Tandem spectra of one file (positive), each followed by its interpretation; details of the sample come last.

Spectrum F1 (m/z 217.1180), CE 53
70.065; 100 "C4H8N+ loss of C5H9NO4" / 112.076; 36 "C6H10NO+ loss of C3H7NO3" / 115.087; 5 "C5H11N2O+ loss of C4H6O3" / 157.097; 5 "C7H13N2O2+ loss of C2H4O2" / 175.108; 6 "C7H15N2O3+ loss of C2H2O"
Best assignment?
[M+H]+ of 2,5-Bis(acetylamino)pentanoic acid (C9H16N2O4); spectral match. CC(=O)NCCCC(NC(C)=O)C(=O)O. Belongs to Carboxylic acids and derivatives. tR 2.8 min.

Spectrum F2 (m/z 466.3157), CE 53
55.055; 24 "C4H7+" / 67.055; 28 "C5H7+" / 76.039; 22 "C2H6NO2+" / 79.054; 31 "C6H7+" / 81.070; 27 "C6H9+" / 91.054; 65 "C7H7+" / 105.070; 62 "C8H9+" / 119.086; 26 "C9H11+" / 131.086; 24 "C10H11+" / 209.132; 27 "C16H17+" / 412.284; 63 "C26H38NO3+ loss of 3 H2O" / 430.296; 100 "C26H40NO4+ loss of 2 H2O" / 448.306; 56 "C26H42NO5+ loss of H2O" / 466.317; 65 "precursor"
What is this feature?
[M+H]+ of C26H43NO6. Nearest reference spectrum glycocholic acid, CC(CCC(=O)NCC(=O)O)C1CCC2C3C(O)CC4CC(O)CCC4(C)C3CC(O)C12C; the fit is partial, so an isomer is as likely. (Steroids and steroid derivatives). tR 2.7 min.

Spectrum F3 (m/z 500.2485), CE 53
55.055; 11 "C4H7+" / 67.054; 29 "C5H7+" / 79.054; 9 "C6H7+" / 81.070; 10 "C6H9+" / 91.054; 14 "C7H7+" / 95.013; 9 "C5H3O2+" / 95.086; 20 "C7H11+" / 105.070; 11 "C8H9+" / 123.080; 15 "C8H11O+" / 151.075; 100 "C9H11O2+" / 191.107; 16 "C12H15O2+" / 289.180; 10 "C18H25O3+" / 307.190; 45 "C18H27O4+ loss of C6H11NO6" / 500.248; 43 "precursor"
Annotation?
Likely formula C24H34O10 ([M+NH4]+, ion C24H38NO10+). Estimated probability 0.97. tR 2.9 min.

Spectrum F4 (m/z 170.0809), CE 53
55.055; 23 "C4H7+ loss of C4H5NO3" / 67.054; 8 "C5H7+ loss of C3H5NO3" / 79.054; 10 "C6H7+ loss of C2H5NO3" / 81.057; 9 / 94.065; 40 "C6H8N+ loss of C2H4O3" / 95.049; 10 "C6H7O+ loss of C2H5NO2" / 96.081; 19 "C6H10N+ loss of C2H2O3" / 110.097; 38 / 112.076; 40 "C6H10NO+ loss of C2H2O2" / 118.058; 8 / 124.076; 100 "C7H10NO+ loss of CH2O2" / 152.071; 8 "C8H10NO2+ loss of H2O" / 152.107; 38 / 170.082; 58 "precursor"
What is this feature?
Ion formula C8H12NO3+; adduct and structure open. Estimated probability 0.96. tR 3.0 min.

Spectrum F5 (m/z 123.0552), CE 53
53.039; 5 "C4H5+ loss of C2H2N2O" / 78.034; 4 "C5H4N+ loss of CH3NO" / 80.050; 44 "C5H6N+ loss of HNCO" / 92.002; 5 / 95.060; 4 "C5H7N2+ loss of CO" / 96.044; 17 "C5H6NO+ loss of HCN" / 123.055; 100 "precursor"
Which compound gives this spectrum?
Ion formula C6H7N2O+; adduct and structure open. Likely class: Pyridines and derivatives. Estimated probability 1.00. tR 2.7 min.

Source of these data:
Mass spectrometer: Thermo Q Exactive Orbitrap
Study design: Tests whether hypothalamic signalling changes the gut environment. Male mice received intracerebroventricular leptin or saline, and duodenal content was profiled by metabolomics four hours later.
Run details: run type: pooled QC; chromatography: HILIC; Merck SeQuant ZIC-HILIC (150 x 2.1 mm, 5 µm); material: Duodenum; treatment group: Quality Control; sample source: Quality Control
Study: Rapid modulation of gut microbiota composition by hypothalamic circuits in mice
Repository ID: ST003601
